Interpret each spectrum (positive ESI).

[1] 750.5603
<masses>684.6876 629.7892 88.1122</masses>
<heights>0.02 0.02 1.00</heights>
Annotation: Not annotated.

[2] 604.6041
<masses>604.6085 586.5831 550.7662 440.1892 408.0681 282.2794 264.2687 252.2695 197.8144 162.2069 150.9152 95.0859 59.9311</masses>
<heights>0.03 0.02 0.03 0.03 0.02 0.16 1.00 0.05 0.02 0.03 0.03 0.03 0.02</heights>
<assignment>"precursor" "" "" "" "" "C18H36NO+" "C18H34N+" "C17H34N+" "" "" "" "" ""</assignment>
Annotation: Cer 18:1;O2/22:0, C40H79NO3, [M+H-H2O]+; ceramide by its class-specific fragments.

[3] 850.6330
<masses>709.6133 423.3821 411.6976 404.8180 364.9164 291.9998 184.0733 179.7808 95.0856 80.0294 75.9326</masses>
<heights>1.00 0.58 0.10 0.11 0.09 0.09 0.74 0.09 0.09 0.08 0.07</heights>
<assignment>"C47H81O4+" "C27H51O3+" "" "" "" "" "C5H15NO4P+" "" "C7H11+" "" ""</assignment>
Annotation: The ion is C49H89NO8P+. Likely class: Glycerophospholipids.

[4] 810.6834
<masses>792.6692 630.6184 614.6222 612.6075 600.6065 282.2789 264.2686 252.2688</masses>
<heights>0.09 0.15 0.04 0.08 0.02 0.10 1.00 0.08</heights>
<assignment>"C48H90NO7+ loss of H2O" "C42H80NO2+" "" "C42H78NO+" "" "C18H36NO+" "C18H34N+" "C17H34N+"</assignment>
Annotation: Head-group and chain ions give hexosylceramide: HexCer 18:1;O2/24:1, C48H91NO8, [M+H]+. Double-bond positions are not determined.

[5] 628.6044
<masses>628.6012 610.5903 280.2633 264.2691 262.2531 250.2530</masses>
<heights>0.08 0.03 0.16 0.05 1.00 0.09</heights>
<assignment>"precursor" "" "C18H34NO+" "C18H34N+" "C18H32N+" "C17H32N+"</assignment>
Annotation: The ion is C42H78NO2+.

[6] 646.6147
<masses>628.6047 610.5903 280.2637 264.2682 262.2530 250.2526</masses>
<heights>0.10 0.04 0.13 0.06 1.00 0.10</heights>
<assignment>"C42H78NO2+ loss of H2O" "" "C18H34NO+" "C18H34N+" "C18H32N+" "C17H32N+"</assignment>
Annotation: C42H80NO3+; most likely C42H79NO3 as [M+H]+. No structure assigned. Likely class: Fatty Acyls.

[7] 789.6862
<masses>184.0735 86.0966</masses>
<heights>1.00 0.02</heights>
<assignment>"C5H15NO4P+" ""</assignment>
Annotation: C45H94N2O6P+; most likely C45H93N2O6P as [M+H]+. No structure assigned. Likely class: Sphingolipids.

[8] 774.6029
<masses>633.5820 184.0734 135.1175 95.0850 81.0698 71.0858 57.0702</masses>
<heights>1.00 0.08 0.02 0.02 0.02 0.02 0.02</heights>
<assignment>"C41H77O4+" "C5H15NO4P+" "" "" "" "" ""</assignment>
Annotation: The ion is C43H85NO8P+.

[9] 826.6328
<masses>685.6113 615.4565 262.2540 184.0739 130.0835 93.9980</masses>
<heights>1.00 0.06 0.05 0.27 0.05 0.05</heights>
<assignment>"C45H81O4+" "" "C18H32N+" "C5H15NO4P+" "" ""</assignment>
Annotation: The ion is C47H89NO8P+. Likely class: Glycerophospholipids.

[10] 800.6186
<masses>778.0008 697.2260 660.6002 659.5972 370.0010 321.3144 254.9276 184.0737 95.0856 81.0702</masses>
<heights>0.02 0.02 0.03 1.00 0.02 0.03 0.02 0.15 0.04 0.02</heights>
<assignment>"" "" "" "C43H79O4+" "" "" "" "C5H15NO4P+" "" ""</assignment>
Annotation: The ion is C45H87NO8P+. Likely class: Glycerophospholipids.

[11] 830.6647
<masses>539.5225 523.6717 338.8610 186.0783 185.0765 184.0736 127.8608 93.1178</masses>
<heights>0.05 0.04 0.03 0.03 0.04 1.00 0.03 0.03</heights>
<assignment>"" "" "" "" "" "C5H15NO4P+" "" ""</assignment>
Annotation: Lipid: PC 39:1 (C47H92NO8P, [M+H]+). Sum composition; the individual chains are not resolved.

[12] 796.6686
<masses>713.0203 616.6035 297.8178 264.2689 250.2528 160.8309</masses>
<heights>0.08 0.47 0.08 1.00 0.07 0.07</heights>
<assignment>"" "C41H78NO2+" "" "C18H34N+" "C17H32N+" ""</assignment>
Annotation: [M+H]+ of HexCer 18:1;O2/23:1, C47H89NO8 (rule-based lipid annotation).

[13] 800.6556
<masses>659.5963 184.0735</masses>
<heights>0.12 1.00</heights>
<assignment>"C43H79O4+" "C5H15NO4P+"</assignment>
Annotation: [M+H]+ of PC O-38:2, C46H90NO7P (rule-based lipid annotation).

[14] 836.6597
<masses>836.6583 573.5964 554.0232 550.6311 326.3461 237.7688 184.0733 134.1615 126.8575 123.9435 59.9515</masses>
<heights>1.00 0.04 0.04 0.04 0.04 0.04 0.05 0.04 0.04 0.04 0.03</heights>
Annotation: No confident match or formula.

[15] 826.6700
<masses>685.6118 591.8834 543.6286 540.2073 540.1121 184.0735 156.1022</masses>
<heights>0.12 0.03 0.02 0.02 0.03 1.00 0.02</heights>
<assignment>"C45H81O4+" "" "" "" "" "C5H15NO4P+" ""</assignment>
Annotation: [M+H]+ of PC O-40:3, C48H92NO7P (rule-based lipid annotation).

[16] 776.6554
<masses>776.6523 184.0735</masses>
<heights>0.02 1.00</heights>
<assignment>"precursor" "C5H15NO4P+"</assignment>
Annotation: ether phosphatidylcholine; PC O-36:0; C44H90NO7P; [M+H]+.

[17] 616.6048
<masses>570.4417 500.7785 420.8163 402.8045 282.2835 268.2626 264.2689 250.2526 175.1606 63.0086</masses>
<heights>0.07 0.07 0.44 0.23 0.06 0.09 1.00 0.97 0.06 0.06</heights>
<assignment>"" "" "" "" "" "" "C18H34N+" "C17H32N+" "" ""</assignment>
Annotation: [M+H-H2O]+ of Cer 41:2;O2, C41H79NO3 (rule-based lipid annotation).

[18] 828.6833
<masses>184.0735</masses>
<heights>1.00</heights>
<assignment>"C5H15NO4P+"</assignment>
Annotation: [M+H]+ of PC O-40:2, C48H94NO7P (rule-based lipid annotation).

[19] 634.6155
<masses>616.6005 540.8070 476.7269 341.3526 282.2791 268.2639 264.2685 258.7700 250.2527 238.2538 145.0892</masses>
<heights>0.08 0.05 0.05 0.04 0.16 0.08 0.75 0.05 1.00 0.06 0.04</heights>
<assignment>"" "" "" "" "C18H36NO+" "C17H34NO+" "C18H34N+" "" "C17H32N+" "C16H32N+" ""</assignment>
Annotation: Level 3: Cer 41:2;O2 | C41H79NO3 | [M+H]+.

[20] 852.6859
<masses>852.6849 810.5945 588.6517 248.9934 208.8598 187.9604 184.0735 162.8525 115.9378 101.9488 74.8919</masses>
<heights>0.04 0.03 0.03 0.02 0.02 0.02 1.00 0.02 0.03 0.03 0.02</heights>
<assignment>"precursor" "" "" "" "" "" "C5H15NO4P+" "" "" "" ""</assignment>
Annotation: Level 3: PC O-42:4 | C50H94NO7P | [M+H]+.

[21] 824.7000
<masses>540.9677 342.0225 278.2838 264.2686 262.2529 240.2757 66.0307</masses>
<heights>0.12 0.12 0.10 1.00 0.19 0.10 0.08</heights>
<assignment>"" "" "C19H36N+" "C18H34N+" "C18H32N+" "" ""</assignment>
Annotation: Lipid: HexCer 18:1;O2/25:1 (C49H93NO8, [M+H]+).

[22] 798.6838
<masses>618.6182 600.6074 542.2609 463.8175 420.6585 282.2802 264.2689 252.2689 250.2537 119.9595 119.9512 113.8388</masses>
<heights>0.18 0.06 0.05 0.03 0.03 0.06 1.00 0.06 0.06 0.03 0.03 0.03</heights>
<assignment>"C41H80NO2+" "C41H78NO+" "" "" "" "C18H36NO+" "C18H34N+" "C17H34N+" "C17H32N+" "" "" ""</assignment>
Annotation: HexCer 18:1;O2/23:0, C47H91NO8, [M+H]+; hexosylceramide by its class-specific fragments. Double-bond positions are not determined.

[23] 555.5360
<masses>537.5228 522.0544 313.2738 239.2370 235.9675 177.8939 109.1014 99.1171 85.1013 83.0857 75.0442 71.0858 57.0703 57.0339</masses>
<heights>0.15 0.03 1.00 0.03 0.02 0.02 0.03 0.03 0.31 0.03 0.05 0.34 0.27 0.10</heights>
<assignment>"C35H69O3+ loss of H2O" "" "C19H37O3+" "" "" "" "" "" "C6H13+" "" "C3H7O2+" "C5H11+" "C4H9+" "C3H5O+"</assignment>
Annotation: The ion is C35H71O4+. Likely class: Glycerolipids.

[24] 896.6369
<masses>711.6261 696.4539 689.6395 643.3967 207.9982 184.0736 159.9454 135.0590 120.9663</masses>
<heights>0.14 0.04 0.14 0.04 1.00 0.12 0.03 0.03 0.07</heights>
<assignment>"C45H84NaO4+" "" "" "" "C3H8NNaO6P+" "" "" "" ""</assignment>
Annotation: [M+Na]+ of PS 42:1, C48H92NO10P.

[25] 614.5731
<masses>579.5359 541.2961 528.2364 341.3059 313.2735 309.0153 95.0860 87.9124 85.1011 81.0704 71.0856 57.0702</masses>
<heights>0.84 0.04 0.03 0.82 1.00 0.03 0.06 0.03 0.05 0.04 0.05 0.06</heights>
<assignment>"C37H71O4+ loss of H2O + NH3" "" "" "C21H41O3+" "C19H37O3+" "" "C7H11+" "" "C6H13+" "C6H9+" "C5H11+" "C4H9+"</assignment>
Annotation: Head-group and chain ions give diacylglycerol: DG 16:0_18:0, C37H72O5, [M+NH4]+.

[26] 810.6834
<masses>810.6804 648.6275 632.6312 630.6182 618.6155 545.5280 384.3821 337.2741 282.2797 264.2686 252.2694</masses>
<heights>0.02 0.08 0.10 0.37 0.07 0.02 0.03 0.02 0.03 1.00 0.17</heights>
<assignment>"precursor" "C42H82NO3+" "" "C42H80NO2+" "" "" "" "" "" "C18H34N+" "C17H34N+"</assignment>
Annotation: [M+H]+ of HexCer 18:1;O2/24:1, C48H91NO8 (rule-based lipid annotation).

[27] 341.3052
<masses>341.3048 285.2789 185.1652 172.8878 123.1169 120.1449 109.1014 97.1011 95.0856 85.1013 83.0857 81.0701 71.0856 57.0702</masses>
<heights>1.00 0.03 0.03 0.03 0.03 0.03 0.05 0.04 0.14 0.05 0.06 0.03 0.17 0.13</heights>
<assignment>"precursor" "C18H37O2+ loss of C3H4O" "" "" "C9H15+" "" "C8H13+" "C7H13+" "C7H11+" "C6H13+" "C6H11+" "C6H9+" "C5H11+" "C4H9+"</assignment>
Annotation: The ion is C21H41O3+. Likely class: Glycerolipids. Co-elutes with scan 25, which gives this ion as a fragment: possibly formed in the source.

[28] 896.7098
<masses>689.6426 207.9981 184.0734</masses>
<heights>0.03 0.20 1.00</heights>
<assignment>"" "" "C5H15NO4P+"</assignment>
Annotation: PC 44:3, C52H98NO8P, [M+H]+; phosphatidylcholine by its class-specific fragments.

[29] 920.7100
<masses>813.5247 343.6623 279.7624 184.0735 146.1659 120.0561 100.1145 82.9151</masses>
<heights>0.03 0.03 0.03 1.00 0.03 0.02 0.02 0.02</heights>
<assignment>"" "" "" "C5H15NO4P+" "" "" "" ""</assignment>
Annotation: Level 3: PC 46:5 | C54H98NO8P | [M+H]+.

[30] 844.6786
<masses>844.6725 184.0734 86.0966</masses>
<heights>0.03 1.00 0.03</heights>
<assignment>"precursor" "C5H15NO4P+" ""</assignment>
Annotation: C48H95NO8P+; most likely C48H94NO8P as [M+H]+. No structure assigned. Likely class: Glycerophospholipids.

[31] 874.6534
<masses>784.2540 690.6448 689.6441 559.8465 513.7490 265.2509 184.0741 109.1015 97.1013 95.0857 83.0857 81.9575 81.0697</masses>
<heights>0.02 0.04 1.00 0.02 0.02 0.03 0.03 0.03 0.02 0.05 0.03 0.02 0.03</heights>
<assignment>"" "" "C45H85O4+" "" "" "" "" "" "" "C7H11+" "" "" ""</assignment>
Annotation: [M+H]+ of PS 42:1, C48H92NO10P (rule-based lipid annotation).

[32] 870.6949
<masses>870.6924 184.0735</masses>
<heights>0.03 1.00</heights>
<assignment>"precursor" "C5H15NO4P+"</assignment>
Annotation: C50H97NO8P+; most likely C50H96NO8P as [M+H]+. No structure assigned.

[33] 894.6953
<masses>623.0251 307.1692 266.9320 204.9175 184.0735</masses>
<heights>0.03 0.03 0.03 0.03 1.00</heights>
<assignment>"" "" "" "" "C5H15NO4P+"</assignment>
Annotation: Lipid: PC 44:4 (C52H96NO8P, [M+H]+).

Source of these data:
Organism or sample type: Homo sapiens
Acquired on: Thermo Q Exactive Orbitrap
Strain: 22Rv1
Material: prostate cancer cells
Extract: butanol-methanol 1:1
Genotype: THEM6 knockout 1 (CRISPR)
Sample metadata: condition: 22rv1_T6_KO1; chromatography: Reversed phase; Acquity CSH C18 (100 x 2.1mm, 1.7um)
Dataset: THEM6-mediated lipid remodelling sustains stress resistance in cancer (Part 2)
